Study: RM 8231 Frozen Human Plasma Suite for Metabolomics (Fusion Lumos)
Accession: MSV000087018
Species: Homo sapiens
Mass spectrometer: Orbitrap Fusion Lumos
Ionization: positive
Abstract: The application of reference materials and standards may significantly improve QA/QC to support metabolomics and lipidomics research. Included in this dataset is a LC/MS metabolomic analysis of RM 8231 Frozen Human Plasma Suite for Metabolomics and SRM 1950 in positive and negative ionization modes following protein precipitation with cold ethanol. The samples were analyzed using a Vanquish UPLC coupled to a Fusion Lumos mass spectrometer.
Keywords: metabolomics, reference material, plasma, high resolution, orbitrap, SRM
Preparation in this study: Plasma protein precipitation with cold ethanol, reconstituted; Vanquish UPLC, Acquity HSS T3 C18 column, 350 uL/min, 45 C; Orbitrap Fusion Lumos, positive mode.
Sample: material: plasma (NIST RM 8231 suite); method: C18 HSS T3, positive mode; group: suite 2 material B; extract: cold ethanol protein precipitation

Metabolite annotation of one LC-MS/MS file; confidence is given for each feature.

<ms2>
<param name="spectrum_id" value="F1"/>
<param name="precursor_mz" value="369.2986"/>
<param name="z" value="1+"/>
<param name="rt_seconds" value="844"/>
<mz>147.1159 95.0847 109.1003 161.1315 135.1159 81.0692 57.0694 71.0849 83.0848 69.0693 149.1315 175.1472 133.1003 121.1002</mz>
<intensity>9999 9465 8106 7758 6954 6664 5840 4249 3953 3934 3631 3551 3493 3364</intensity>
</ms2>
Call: The ion is C22H41O4+. (p = 0.95).
Peak assignments: 175.1472 C13H19+ | 161.1315 C12H17+ | 149.1315 C11H17+ | 147.1159 C11H15+ | 135.1159 C10H15+ | 133.1003 C10H13+ | 121.1002 C9H13+ | 109.1003 C8H13+ | 95.0847 C7H11+ | 83.0848 C6H11+ | 81.0692 C6H9+ | 71.0849 C5H11+ | 69.0693 C5H9+ | 57.0694 C4H9+

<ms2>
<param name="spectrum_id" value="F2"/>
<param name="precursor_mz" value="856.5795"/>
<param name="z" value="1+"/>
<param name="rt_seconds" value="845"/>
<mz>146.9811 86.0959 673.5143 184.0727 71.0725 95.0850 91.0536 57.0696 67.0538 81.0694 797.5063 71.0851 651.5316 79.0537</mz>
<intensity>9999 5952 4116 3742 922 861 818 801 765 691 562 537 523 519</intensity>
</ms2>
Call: Ion C48H84NNaO8P+, likely [M+Na]+ of C48H84NO8P; structure open. Likely class: Glycerophospholipids. (p = 0.90).
Peak assignments: 673.5143 C45H69O4+ | 651.5316 C43H71O4+ | 146.9811 C2H5NaO4P+ | 95.0850 C7H11+ | 91.0536 C7H7+ | 86.0959 C5H12N+ | 81.0694 C6H9+ | 79.0537 C6H7+ | 71.0851 C5H11+ | 67.0538 C5H7+ | 57.0696 C4H9+

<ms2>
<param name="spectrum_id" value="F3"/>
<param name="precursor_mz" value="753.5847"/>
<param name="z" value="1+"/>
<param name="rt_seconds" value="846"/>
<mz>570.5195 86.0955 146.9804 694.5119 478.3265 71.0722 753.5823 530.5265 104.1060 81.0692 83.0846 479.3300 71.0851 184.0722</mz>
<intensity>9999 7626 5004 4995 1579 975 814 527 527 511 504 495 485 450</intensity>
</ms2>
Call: Lipid SM 36:1;O2 (C41H83N2O6P, [M+Na]+); chains and positions are not fixed. (p = 0.90).
Peak assignments: 753.5823 C41H83N2NaO6P+ precursor | 530.5265 C36H68NO+ | 478.3265 C24H49NO6P+ | 146.9804 C2H5NaO4P+ | 104.1060 C5H14NO+ | 86.0955 C5H12N+ | 83.0846 C6H11+ | 81.0692 C6H9+ | 71.0851 C5H11+

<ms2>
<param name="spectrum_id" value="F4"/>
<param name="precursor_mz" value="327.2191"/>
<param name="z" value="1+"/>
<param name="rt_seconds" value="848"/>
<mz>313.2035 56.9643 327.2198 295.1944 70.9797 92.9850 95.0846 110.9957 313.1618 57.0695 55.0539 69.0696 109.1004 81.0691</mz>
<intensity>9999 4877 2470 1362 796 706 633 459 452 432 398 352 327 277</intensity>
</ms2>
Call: Not annotated.

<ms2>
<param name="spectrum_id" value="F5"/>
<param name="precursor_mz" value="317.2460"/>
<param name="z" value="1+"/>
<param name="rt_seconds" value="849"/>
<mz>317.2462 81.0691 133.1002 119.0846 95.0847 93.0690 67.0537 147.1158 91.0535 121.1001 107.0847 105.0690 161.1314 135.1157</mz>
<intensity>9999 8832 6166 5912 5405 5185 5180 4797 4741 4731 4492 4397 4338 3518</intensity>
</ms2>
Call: The ion is C21H33O2+. (p = 1.00).
Peak assignments: 317.2462 C21H33O2+ precursor | 161.1314 C12H17+ | 147.1158 C11H15+ | 135.1157 C10H15+ | 133.1002 C10H13+ | 121.1001 C9H13+ | 119.0846 C9H11+ | 107.0847 C8H11+ | 105.0690 C8H9+ | 95.0847 C7H11+ | 93.0690 C7H9+ | 91.0535 C7H7+ | 81.0691 C6H9+ | 67.0537 C5H7+

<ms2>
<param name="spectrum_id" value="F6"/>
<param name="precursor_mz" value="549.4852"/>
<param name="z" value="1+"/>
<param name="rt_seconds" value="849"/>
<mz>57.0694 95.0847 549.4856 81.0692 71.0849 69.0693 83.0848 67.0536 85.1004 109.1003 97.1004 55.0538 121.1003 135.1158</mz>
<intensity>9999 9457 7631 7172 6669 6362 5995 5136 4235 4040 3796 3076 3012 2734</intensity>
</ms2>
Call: The ion is C35H65O4+. (p = 1.00).
Peak assignments: 549.4856 C35H65O4+ precursor | 135.1158 C10H15+ | 121.1003 C9H13+ | 109.1003 C8H13+ | 97.1004 C7H13+ | 95.0847 C7H11+ | 85.1004 C6H13+ | 83.0848 C6H11+ | 81.0692 C6H9+ | 71.0849 C5H11+ | 69.0693 C5H9+ | 67.0536 C5H7+ | 57.0694 C4H9+ | 55.0538 C4H7+

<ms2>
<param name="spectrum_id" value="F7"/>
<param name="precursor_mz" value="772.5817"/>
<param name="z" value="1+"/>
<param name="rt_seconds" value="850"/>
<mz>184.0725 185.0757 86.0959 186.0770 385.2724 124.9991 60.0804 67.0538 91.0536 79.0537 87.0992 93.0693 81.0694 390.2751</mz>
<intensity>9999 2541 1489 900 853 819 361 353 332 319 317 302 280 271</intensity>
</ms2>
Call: The ion is C43H83NO8P+. (p = 0.99).
Peak assignments: 184.0725 C5H15NO4P+ | 124.9991 C2H6O4P+ | 86.0959 C5H12N+

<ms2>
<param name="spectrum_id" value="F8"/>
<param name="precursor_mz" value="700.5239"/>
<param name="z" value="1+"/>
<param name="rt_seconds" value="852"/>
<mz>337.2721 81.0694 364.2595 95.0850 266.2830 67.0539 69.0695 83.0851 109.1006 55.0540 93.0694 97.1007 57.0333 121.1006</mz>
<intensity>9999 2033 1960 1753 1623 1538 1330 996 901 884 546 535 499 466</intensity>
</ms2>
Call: The ion is C39H75NO7P+. (p = 1.00).
Peak assignments: 364.2595 C18H39NO4P+ | 337.2721 C21H37O3+ | 266.2830 C18H36N+ | 121.1006 C9H13+ | 109.1006 C8H13+ | 97.1007 C7H13+ | 95.0850 C7H11+ | 93.0694 C7H9+ | 83.0851 C6H11+ | 81.0694 C6H9+ | 69.0695 C5H9+ | 67.0539 C5H7+ | 57.0333 C3H5O+ | 55.0540 C4H7+

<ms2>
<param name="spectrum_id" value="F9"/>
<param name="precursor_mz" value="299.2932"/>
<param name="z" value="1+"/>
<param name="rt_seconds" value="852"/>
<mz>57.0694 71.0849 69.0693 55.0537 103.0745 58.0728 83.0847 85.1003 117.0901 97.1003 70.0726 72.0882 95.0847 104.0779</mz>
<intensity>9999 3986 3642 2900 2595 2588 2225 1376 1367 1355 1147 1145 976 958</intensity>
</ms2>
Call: Ion C19H39O2+, likely [M+H]+ of C19H38O2; structure open. Likely class: Fatty Acyls. (p = 1.00).
Peak assignments: 117.0901 C6H13O2+ | 103.0745 C5H11O2+ | 97.1003 C7H13+ | 95.0847 C7H11+ | 85.1003 C6H13+ | 83.0847 C6H11+ | 71.0849 C5H11+ | 69.0693 C5H9+ | 57.0694 C4H9+ | 55.0537 C4H7+

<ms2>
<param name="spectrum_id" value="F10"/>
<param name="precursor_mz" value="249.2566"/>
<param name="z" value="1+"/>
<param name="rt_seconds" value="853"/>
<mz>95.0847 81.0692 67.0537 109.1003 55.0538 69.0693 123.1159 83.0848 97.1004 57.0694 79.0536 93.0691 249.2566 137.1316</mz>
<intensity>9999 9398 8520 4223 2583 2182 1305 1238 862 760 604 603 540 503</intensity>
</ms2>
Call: The ion is C18H33+. (p = 1.00).
Peak assignments: 249.2566 C18H33+ precursor | 137.1316 C10H17+ | 123.1159 C9H15+ | 109.1003 C8H13+ | 97.1004 C7H13+ | 95.0847 C7H11+ | 93.0691 C7H9+ | 83.0848 C6H11+ | 81.0692 C6H9+ | 79.0536 C6H7+ | 69.0693 C5H9+ | 67.0537 C5H7+ | 57.0694 C4H9+ | 55.0538 C4H7+

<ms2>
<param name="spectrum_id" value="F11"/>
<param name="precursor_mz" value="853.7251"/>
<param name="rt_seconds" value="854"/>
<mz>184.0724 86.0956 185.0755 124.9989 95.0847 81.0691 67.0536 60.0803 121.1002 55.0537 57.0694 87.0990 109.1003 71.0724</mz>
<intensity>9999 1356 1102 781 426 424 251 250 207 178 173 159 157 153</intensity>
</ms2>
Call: Not annotated.

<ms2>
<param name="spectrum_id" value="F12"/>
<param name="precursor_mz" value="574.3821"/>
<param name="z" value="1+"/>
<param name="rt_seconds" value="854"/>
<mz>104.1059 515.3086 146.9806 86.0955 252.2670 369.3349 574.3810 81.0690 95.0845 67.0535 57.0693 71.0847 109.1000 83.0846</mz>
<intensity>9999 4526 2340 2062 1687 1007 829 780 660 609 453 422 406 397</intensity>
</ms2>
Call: Ion C28H58NNaO7P+, likely [M+Na]+ of C28H58NO7P; structure open. Likely class: Glycerophospholipids. (p = 0.97).
Peak assignments: 574.3810 C28H58NNaO7P+ precursor | 515.3086 C25H49NaO7P+ | 252.2670 C17H34N+ | 146.9806 C2H5NaO4P+ | 109.1000 C8H13+ | 104.1059 C5H14NO+ | 95.0845 C7H11+ | 86.0955 C5H12N+ | 81.0690 C6H9+ | 71.0847 C5H11+ | 67.0535 C5H7+ | 57.0693 C4H9+

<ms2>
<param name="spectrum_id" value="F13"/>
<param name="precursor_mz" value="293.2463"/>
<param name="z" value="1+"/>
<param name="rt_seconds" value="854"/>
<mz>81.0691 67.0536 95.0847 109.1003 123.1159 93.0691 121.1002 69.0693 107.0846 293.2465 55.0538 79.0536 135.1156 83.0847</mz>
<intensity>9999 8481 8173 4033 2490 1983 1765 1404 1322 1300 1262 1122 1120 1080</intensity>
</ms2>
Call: The ion is C19H33O2+. (p = 1.00).
Peak assignments: 293.2465 C19H33O2+ precursor | 135.1156 C10H15+ | 123.1159 C9H15+ | 121.1002 C9H13+ | 109.1003 C8H13+ | 107.0846 C8H11+ | 95.0847 C7H11+ | 93.0691 C7H9+ | 83.0847 C6H11+ | 81.0691 C6H9+ | 79.0536 C6H7+ | 69.0693 C5H9+ | 67.0536 C5H7+ | 55.0538 C4H7+

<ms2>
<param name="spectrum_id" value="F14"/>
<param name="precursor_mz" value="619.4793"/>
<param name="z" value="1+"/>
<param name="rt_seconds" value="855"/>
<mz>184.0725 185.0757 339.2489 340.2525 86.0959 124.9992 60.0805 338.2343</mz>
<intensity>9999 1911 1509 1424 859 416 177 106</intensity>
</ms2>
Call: Fragments are those of a sphingomyelin. Mass fits SM 28:1;O2, C33H67N2O6P, as [M+H]+.
Peak assignments: 184.0725 C5H15NO4P+ | 124.9992 C2H6O4P+ | 86.0959 C5H12N+

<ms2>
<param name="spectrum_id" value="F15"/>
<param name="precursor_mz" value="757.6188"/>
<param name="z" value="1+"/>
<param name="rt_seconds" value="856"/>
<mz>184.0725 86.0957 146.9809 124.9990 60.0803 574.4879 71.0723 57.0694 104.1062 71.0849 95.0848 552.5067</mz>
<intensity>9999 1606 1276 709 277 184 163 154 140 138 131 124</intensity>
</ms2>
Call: Lipid SM 38:2;O2 (C43H85N2O6P, [M+H]+); chains and positions are not fixed. (p = 0.96).
Peak assignments: 184.0725 C5H15NO4P+ | 124.9990 C2H6O4P+ | 86.0957 C5H12N+

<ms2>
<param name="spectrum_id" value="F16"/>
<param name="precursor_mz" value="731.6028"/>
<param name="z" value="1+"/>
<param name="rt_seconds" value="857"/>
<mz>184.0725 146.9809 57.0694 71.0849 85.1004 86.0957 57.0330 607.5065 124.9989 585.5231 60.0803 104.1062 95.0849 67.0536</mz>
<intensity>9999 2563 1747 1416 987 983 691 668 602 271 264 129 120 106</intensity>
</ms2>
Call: The ion is C41H84N2O6P+. (p = 1.00).
Peak assignments: 184.0725 C5H15NO4P+ | 124.9989 C2H6O4P+ | 86.0957 C5H12N+ | 85.1004 C6H13+ | 71.0849 C5H11+ | 57.0694 C4H9+ | 57.0330 C3H5O+

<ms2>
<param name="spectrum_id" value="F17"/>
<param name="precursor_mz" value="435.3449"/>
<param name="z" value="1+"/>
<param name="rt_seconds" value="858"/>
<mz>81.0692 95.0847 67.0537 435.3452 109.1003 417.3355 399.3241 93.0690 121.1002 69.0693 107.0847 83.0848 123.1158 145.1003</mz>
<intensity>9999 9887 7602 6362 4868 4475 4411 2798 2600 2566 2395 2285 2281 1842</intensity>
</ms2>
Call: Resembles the [M+H]+ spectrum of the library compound (CC(=O)OC(C)(C)C1CCC(C)(C2CCC3(C)C2CCC2C4(C)CCC(O)C(C)(C)C4CCC23C)O1, m/z 503.4095); the precursor differs by -C5H8. Likely C27H46O4, observed as [M+H]+. The scaffold is a hypothesis.
Peak assignments: 435.3452 C27H47O4+ precursor | 399.3241 C27H43O2+ | 145.1003 C11H13+ | 123.1158 C9H15+ | 121.1002 C9H13+ | 109.1003 C8H13+ | 107.0847 C8H11+ | 95.0847 C7H11+ | 93.0690 C7H9+ | 83.0848 C6H11+ | 81.0692 C6H9+ | 69.0693 C5H9+ | 67.0537 C5H7+

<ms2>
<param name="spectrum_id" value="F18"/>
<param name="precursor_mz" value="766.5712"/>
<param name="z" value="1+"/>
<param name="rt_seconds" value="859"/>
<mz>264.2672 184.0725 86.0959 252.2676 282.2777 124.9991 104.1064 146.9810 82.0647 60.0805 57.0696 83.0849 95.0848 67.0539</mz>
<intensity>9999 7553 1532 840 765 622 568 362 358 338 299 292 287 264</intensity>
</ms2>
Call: The ion is C44H81NO7P+. (p = 1.00).
Peak assignments: 282.2777 C18H36NO+ | 264.2672 C18H34N+ | 252.2676 C17H34N+ | 184.0725 C5H15NO4P+ | 124.9991 C2H6O4P+ | 104.1064 C5H14NO+ | 86.0959 C5H12N+

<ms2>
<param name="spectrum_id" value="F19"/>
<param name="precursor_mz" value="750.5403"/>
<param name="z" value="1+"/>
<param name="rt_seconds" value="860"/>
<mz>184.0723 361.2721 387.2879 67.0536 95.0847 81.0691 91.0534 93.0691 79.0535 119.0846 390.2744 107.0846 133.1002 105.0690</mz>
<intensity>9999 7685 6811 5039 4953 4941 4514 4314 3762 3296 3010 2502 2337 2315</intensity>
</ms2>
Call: The ion is C43H77NO7P+. Likely class: Glycerophospholipids. (p = 0.95).
Peak assignments: 390.2744 C20H41NO4P+ | 361.2721 C23H37O3+ | 184.0723 C5H15NO4P+ | 133.1002 C10H13+ | 119.0846 C9H11+ | 107.0846 C8H11+ | 105.0690 C8H9+ | 95.0847 C7H11+ | 93.0691 C7H9+ | 91.0534 C7H7+ | 81.0691 C6H9+ | 79.0535 C6H7+ | 67.0536 C5H7+

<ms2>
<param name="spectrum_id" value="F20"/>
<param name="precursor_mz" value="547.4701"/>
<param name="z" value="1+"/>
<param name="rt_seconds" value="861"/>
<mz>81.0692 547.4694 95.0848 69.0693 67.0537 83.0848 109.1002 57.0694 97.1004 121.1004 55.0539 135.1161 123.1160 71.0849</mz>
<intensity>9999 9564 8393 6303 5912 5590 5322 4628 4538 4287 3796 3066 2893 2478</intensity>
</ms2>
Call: The ion is C35H63O4+. (p = 0.99).
Peak assignments: 547.4694 C35H63O4+ precursor | 135.1161 C10H15+ | 123.1160 C9H15+ | 121.1004 C9H13+ | 109.1002 C8H13+ | 97.1004 C7H13+ | 95.0848 C7H11+ | 83.0848 C6H11+ | 81.0692 C6H9+ | 71.0849 C5H11+ | 69.0693 C5H9+ | 67.0537 C5H7+ | 57.0694 C4H9+ | 55.0539 C4H7+

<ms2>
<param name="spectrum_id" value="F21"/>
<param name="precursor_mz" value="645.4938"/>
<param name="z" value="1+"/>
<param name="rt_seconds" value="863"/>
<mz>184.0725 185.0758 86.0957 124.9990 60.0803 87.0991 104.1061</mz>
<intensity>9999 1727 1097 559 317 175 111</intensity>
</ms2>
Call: sphingomyelin; SM 30:2;O2; C35H69N2O6P; [M+H]+.
Peak assignments: 184.0725 C5H15NO4P+ | 124.9990 C2H6O4P+ | 86.0957 C5H12N+

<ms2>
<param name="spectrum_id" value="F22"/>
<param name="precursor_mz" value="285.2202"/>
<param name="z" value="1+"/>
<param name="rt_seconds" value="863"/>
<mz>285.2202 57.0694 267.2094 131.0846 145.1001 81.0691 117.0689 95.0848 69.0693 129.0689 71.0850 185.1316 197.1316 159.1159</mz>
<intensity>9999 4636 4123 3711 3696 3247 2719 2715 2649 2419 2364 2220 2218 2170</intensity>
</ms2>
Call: The ion is C20H29O+. (p = 1.00).
Peak assignments: 285.2202 C20H29O+ precursor | 267.2094 C20H27+ | 197.1316 C15H17+ | 185.1316 C14H17+ | 159.1159 C12H15+ | 145.1001 C11H13+ | 131.0846 C10H11+ | 129.0689 C10H9+ | 117.0689 C9H9+ | 95.0848 C7H11+ | 81.0691 C6H9+ | 71.0850 C5H11+ | 69.0693 C5H9+ | 57.0694 C4H9+

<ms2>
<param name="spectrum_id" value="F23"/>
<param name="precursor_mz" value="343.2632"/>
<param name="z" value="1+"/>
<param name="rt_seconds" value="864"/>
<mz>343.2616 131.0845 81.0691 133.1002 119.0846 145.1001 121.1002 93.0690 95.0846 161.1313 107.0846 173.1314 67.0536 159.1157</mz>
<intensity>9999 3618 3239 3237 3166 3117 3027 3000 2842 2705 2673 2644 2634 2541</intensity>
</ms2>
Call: The ion is C23H35O2+. (p = 1.00).
Peak assignments: 343.2616 C23H35O2+ precursor | 173.1314 C13H17+ | 161.1313 C12H17+ | 159.1157 C12H15+ | 145.1001 C11H13+ | 133.1002 C10H13+ | 131.0845 C10H11+ | 121.1002 C9H13+ | 119.0846 C9H11+ | 107.0846 C8H11+ | 95.0846 C7H11+ | 93.0690 C7H9+ | 81.0691 C6H9+ | 67.0536 C5H7+

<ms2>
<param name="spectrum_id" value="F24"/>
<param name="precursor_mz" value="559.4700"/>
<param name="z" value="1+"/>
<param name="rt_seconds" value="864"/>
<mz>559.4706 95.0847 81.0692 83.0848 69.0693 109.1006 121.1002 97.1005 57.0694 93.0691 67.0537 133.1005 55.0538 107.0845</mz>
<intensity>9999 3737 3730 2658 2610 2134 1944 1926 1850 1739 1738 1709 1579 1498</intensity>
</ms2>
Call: Tentative composition C36H63O4+. This ion alone may not settle the call. (p = 0.78).
Peak assignments: 559.4706 C36H63O4+ precursor | 133.1005 C10H13+ | 121.1002 C9H13+ | 109.1006 C8H13+ | 107.0845 C8H11+ | 97.1005 C7H13+ | 95.0847 C7H11+ | 93.0691 C7H9+ | 83.0848 C6H11+ | 81.0692 C6H9+ | 69.0693 C5H9+ | 67.0537 C5H7+ | 57.0694 C4H9+ | 55.0538 C4H7+

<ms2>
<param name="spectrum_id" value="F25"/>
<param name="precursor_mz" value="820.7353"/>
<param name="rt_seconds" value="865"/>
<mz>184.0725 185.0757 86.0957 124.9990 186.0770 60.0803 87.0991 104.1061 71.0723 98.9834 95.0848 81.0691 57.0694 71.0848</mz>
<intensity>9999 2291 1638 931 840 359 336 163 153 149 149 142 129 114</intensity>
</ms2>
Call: Not annotated.

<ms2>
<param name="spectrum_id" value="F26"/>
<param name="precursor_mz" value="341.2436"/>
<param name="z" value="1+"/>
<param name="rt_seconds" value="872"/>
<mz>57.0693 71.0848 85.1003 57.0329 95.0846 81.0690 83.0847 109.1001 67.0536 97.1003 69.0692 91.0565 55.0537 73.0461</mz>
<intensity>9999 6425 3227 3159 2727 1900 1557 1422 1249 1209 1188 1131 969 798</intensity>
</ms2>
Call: The ion is C21H34NaO2+. This ion alone may not settle the call. (p = 0.98).
Peak assignments: 109.1001 C8H13+ | 97.1003 C7H13+ | 95.0846 C7H11+ | 85.1003 C6H13+ | 83.0847 C6H11+ | 81.0690 C6H9+ | 71.0848 C5H11+ | 69.0692 C5H9+ | 67.0536 C5H7+ | 57.0693 C4H9+ | 57.0329 C3H5O+ | 55.0537 C4H7+

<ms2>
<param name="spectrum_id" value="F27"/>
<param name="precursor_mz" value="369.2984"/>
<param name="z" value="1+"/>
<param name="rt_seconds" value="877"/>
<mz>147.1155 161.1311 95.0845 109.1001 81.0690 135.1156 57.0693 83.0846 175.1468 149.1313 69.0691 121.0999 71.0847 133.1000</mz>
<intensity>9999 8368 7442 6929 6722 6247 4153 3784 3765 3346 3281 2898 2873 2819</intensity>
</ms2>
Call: The ion is C22H41O4+. (p = 0.95).
Peak assignments: 175.1468 C13H19+ | 161.1311 C12H17+ | 149.1313 C11H17+ | 147.1155 C11H15+ | 135.1156 C10H15+ | 133.1000 C10H13+ | 121.0999 C9H13+ | 109.1001 C8H13+ | 95.0845 C7H11+ | 83.0846 C6H11+ | 81.0690 C6H9+ | 71.0847 C5H11+ | 69.0691 C5H9+ | 57.0693 C4H9+

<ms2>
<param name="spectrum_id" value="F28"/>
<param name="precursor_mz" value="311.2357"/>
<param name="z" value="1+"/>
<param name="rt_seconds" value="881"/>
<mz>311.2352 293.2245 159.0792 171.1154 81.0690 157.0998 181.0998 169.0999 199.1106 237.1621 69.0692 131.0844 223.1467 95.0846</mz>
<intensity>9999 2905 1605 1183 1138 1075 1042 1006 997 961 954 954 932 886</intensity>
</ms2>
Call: The ion is C22H31O+. (p = 0.99).
Peak assignments: 311.2352 C22H31O+ precursor | 293.2245 C22H29+ | 237.1621 C18H21+ | 223.1467 C17H19+ | 199.1106 C14H15O+ | 181.0998 C14H13+ | 171.1154 C13H15+ | 169.0999 C13H13+ | 159.0792 C11H11O+ | 157.0998 C12H13+ | 131.0844 C10H11+ | 95.0846 C7H11+ | 81.0690 C6H9+ | 69.0692 C5H9+

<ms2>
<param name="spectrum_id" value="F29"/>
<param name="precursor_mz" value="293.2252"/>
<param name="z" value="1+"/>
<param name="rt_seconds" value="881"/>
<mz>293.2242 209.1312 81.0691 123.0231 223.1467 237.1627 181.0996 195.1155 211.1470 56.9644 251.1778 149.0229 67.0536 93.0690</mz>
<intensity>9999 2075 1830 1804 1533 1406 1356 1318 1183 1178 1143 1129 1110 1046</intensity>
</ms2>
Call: The ion is C22H29+. This ion alone may not settle the call. (p = 0.93).
Peak assignments: 293.2242 C22H29+ precursor | 251.1778 C19H23+ | 237.1627 C18H21+ | 223.1467 C17H19+ | 211.1470 C16H19+ | 209.1312 C16H17+ | 195.1155 C15H15+ | 181.0996 C14H13+ | 93.0690 C7H9+ | 81.0691 C6H9+ | 67.0536 C5H7+

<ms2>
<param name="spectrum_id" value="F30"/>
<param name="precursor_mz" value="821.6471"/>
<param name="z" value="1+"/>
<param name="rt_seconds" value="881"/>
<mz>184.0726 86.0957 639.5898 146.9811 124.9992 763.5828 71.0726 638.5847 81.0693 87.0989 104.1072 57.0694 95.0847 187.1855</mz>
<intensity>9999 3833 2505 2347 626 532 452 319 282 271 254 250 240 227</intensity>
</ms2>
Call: The ion is C46H91N2NaO6P+. (p = 0.94).
Peak assignments: 146.9811 C2H5NaO4P+ | 86.0957 C5H12N+

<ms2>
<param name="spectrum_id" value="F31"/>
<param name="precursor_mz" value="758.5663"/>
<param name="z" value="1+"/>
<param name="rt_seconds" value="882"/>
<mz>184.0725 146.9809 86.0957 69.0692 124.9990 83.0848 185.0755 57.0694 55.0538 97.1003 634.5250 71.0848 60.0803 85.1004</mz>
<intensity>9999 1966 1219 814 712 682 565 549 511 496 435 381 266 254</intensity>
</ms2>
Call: Lipid PC 34:2 (C42H80NO8P, [M+H]+); chains and positions are not fixed. (p = 0.94).
Peak assignments: 184.0725 C5H15NO4P+ | 124.9990 C2H6O4P+ | 97.1003 C7H13+ | 86.0957 C5H12N+ | 83.0848 C6H11+ | 69.0692 C5H9+ | 57.0694 C4H9+ | 55.0538 C4H7+

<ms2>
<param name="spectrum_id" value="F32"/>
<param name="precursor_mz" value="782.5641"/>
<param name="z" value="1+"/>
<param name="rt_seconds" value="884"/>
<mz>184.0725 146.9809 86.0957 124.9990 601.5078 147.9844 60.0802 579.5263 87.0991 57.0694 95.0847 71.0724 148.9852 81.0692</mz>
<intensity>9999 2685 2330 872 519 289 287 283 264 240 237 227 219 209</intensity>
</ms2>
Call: The ion is C42H82NNaO8P+. (p = 0.95).
Peak assignments: 146.9809 C2H5NaO4P+ | 86.0957 C5H12N+

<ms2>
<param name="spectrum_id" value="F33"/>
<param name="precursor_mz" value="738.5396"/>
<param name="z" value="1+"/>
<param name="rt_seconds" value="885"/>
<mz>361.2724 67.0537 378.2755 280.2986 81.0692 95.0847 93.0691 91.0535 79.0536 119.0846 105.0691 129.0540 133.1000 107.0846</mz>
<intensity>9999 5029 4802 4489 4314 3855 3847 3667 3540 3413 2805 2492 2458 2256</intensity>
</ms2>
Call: The ion is C42H77NO7P+. Likely class: Glycerophospholipids. (p = 0.99).
Peak assignments: 378.2755 C26H36NO+ | 280.2986 C19H38N+ | 133.1000 C10H13+ | 129.0540 C6H9O3+ | 119.0846 C9H11+ | 107.0846 C8H11+ | 105.0691 C8H9+ | 95.0847 C7H11+ | 93.0691 C7H9+ | 91.0535 C7H7+ | 81.0692 C6H9+ | 79.0536 C6H7+ | 67.0537 C5H7+
